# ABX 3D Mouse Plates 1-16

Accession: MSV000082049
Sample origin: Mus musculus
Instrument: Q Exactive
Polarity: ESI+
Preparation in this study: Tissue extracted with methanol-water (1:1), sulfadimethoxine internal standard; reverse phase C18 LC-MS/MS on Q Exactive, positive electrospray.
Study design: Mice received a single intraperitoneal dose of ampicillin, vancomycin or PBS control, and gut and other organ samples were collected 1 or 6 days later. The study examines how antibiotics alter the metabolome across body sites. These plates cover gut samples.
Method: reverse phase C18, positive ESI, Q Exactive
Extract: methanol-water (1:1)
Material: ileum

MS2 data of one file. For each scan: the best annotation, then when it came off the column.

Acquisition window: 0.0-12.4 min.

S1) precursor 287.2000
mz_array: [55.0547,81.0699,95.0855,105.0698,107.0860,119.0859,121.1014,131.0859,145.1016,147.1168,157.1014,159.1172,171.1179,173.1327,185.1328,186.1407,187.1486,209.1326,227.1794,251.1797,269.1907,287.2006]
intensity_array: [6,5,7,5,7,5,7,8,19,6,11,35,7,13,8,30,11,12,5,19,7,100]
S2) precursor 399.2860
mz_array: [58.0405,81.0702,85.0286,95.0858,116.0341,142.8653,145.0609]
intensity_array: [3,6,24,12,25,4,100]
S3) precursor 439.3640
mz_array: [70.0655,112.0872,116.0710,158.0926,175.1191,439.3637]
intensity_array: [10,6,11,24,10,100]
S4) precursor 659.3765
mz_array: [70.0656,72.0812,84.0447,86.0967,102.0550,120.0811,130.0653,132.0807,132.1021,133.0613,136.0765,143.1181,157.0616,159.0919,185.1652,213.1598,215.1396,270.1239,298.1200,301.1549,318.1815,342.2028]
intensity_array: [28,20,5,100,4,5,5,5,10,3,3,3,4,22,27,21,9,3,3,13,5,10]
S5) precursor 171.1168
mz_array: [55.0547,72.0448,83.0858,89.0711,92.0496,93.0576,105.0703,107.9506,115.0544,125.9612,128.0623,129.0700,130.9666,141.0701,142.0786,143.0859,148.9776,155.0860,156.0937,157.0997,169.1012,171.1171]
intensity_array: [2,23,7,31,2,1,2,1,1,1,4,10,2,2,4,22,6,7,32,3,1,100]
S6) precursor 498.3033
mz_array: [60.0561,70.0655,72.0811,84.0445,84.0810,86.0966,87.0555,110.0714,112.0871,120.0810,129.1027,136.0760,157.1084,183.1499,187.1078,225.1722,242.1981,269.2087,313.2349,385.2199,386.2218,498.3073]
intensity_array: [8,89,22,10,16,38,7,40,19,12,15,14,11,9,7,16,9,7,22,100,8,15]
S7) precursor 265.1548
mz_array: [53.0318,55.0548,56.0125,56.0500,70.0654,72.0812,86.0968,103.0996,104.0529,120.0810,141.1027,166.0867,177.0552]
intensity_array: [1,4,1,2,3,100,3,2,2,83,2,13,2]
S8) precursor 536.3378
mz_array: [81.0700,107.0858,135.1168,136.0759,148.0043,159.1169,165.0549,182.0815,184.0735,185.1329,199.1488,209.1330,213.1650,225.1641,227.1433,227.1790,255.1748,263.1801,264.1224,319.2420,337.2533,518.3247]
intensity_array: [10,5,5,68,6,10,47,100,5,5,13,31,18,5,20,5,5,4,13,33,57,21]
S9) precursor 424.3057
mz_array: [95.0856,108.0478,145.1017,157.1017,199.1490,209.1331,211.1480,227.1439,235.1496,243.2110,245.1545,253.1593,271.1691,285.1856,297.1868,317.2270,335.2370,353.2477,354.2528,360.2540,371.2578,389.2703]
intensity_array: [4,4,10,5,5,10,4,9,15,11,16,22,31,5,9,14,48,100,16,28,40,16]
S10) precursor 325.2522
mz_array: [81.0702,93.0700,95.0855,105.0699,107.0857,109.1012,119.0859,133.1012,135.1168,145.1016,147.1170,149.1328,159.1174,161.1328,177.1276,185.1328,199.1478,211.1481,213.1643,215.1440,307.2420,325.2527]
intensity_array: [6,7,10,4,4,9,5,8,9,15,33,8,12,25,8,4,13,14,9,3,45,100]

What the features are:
S1 (287.2000): Ion formula C19H27O2+; adduct and structure open. Retention time: 4.86 min.
Annotated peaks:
55.0547 = C4H7+
81.0699 = C6H9+
95.0855 = C7H11+
105.0698 = C8H9+
107.0860 = C8H11+
119.0859 = C9H11+
121.1014 = C9H13+
131.0859 = C10H11+
145.1016 = C11H13+
147.1168 = C11H15+
157.1014 = C12H13+
159.1172 = C12H15+
171.1179 = C13H15+
173.1327 = C13H17+
185.1328 = C14H17+
186.1407 = C14H18+•
187.1486 = C14H19+
209.1326 = C16H17+ (loss of C3H10O2)
227.1794 = C17H23+ (loss of C2H4O2)
251.1797 = C19H23+ (loss of 2 H2O)
269.1907 = C19H25O+ (loss of H2O)
287.2006 = C19H27O2+ (precursor)
S2 (399.2860): Ion formula C21H39N2O5+; adduct and structure open. Class: Carboxylic acids and derivatives. Retention time: 5.99 min.
Annotated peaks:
81.0702 = C6H9+
85.0286 = C4H5O2+
95.0858 = C7H11+
116.0341 = C4H6NO3+
145.0609 = C5H9N2O3+
S3 (439.3640): Likely formula C24H46N4O3 ([M+H]+, ion C24H47N4O3+). Class: Carboxylic acids and derivatives. Retention time: 6.10 min.
Annotated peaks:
70.0655 = C4H8N+
112.0872 = C5H10N3+
116.0710 = C5H10NO2+
158.0926 = C6H12N3O2+
175.1191 = C6H15N4O2+
439.3637 = C24H47N4O3+ (precursor)
S4 (659.3765): Ion formula C33H51N6O8+; adduct and structure open. Confidence 1.00. Retention time: 3.66 min.
Annotated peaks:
70.0656 = C4H8N+
72.0812 = C4H10N+
84.0447 = C4H6NO+
86.0967 = C5H12N+
102.0550 = C4H8NO2+
120.0811 = C8H10N+
130.0653 = C9H8N+
132.0807 = C9H10N+
132.1021 = C6H14NO2+
159.0919 = C10H11N2+
185.1652 = C10H21N2O+
213.1598 = C11H21N2O2+
215.1396 = C10H19N2O3+
301.1549 = C17H21N2O3+
318.1815 = C17H24N3O3+
342.2028 = C16H28N3O5+
S5 (171.1168): Ion formula C13H15+; adduct and structure open. Confidence 0.98. Retention time: 5.01 min.
Annotated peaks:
55.0547 = C4H7+
83.0858 = C6H11+ (loss of C7H4)
105.0703 = C8H9+ (loss of C5H6)
128.0623 = C10H8+•
129.0700 = C10H9+ (loss of C3H6)
141.0701 = C11H9+ (loss of C2H6)
142.0786 = C11H10+•
143.0859 = C11H11+ (loss of C2H4)
155.0860 = C12H11+ (loss of CH4)
156.0937 = C12H12+•
171.1171 = C13H15+ (precursor)
S6 (498.3033): C28H38F2N5O+ fits the precursor and fragments; [M+H]+ of C28H37F2N5O. Structure not assigned. Retention time: 2.36 min.
Annotated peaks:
70.0655 = C4H8N+
72.0811 = C4H10N+
84.0445 = C4H6NO+
84.0810 = C5H10N+
86.0966 = C5H12N+
87.0555 = C3H7N2O+
110.0714 = C5H8N3+
112.0871 = C5H10N3+
120.0810 = C8H10N+
129.1027 = C6H13N2O+
136.0760 = C8H10NO+
157.1084 = C6H13N4O+
183.1499 = C10H19N2O+
225.1722 = C11H21N4O+
242.1981 = C11H24N5O+
269.2087 = C17H27F2+
313.2349 = C19H31F2O+
385.2199 = C22H27F2N4+
498.3073 = C28H38F2N5O+ (precursor)
S7 (265.1548): Ion formula C14H21N2O3+; adduct and structure open. Class: Carboxylic acids and derivatives. Retention time: 1.43 min.
Annotated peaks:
72.0812 = C4H10N+
120.0810 = C8H10N+
166.0867 = C9H12NO2+ (loss of C5H9NO)
S8 (536.3378): Ion formula C33H46NO5+; adduct and structure open. Class: Steroids and steroid derivatives. Confidence 1.00. Retention time: 4.67 min.
Annotated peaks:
81.0700 = C6H9+
107.0858 = C8H11+
135.1168 = C10H15+
136.0759 = C8H10NO+
159.1169 = C12H15+
165.0549 = C9H9O3+
182.0815 = C9H12NO3+
185.1329 = C14H17+
199.1488 = C15H19+
209.1330 = C16H17+
213.1650 = C16H21+
225.1641 = C17H21+
227.1433 = C16H19O+
227.1790 = C17H23+
255.1748 = C18H23O+
263.1801 = C20H23+
264.1224 = C14H18NO4+
319.2420 = C24H31+
337.2533 = C24H33O+
S9 (424.3057): Ion formula C24H42NO5+; adduct and structure open. Class: Steroids and steroid derivatives. Confidence 1.00. Retention time: 4.54 min.
Annotated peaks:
95.0856 = C7H11+
145.1017 = C11H13+
157.1017 = C12H13+
199.1490 = C15H19+
209.1331 = C16H17+
211.1480 = C16H19+
227.1439 = C16H19O+
243.2110 = C18H27+
335.2370 = C24H31O+ (loss of H11NO4)
353.2477 = C24H33O2+ (loss of H9NO3)
360.2540 = C22H34NO3+ (loss of C2H8O2)
371.2578 = C24H35O3+ (loss of 2 H2O + NH3)
389.2703 = C24H37O4+ (loss of H2O + NH3)
S10 (325.2522): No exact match. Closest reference: pregnenolone, CC(=O)C1CCC2C3CC=C4CC(O)CCC4(C)C3CCC12C ([M+H-H2O]+ 299.2369), shifted by +26.0157 (+C2H2). (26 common, 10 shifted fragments) Ion formula C23H33O+. Reads as C2H2 more (two carbons and a double bond). The formula is firmer than the structure. Retention time: 4.53 min.
Annotated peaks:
81.0702 = C6H9+
93.0700 = C7H9+
95.0855 = C7H11+
105.0699 = C8H9+
107.0857 = C8H11+
109.1012 = C8H13+
119.0859 = C9H11+
133.1012 = C10H13+
135.1168 = C10H15+
145.1016 = C11H13+
147.1170 = C11H15+
149.1328 = C11H17+
159.1174 = C12H15+
161.1328 = C12H17+
177.1276 = C12H17O+
185.1328 = C14H17+
199.1478 = C15H19+
211.1481 = C16H19+
213.1643 = C16H21+
215.1440 = C15H19O+
307.2420 = C23H31+ (loss of H2O)
325.2527 = C23H33O+ (precursor)
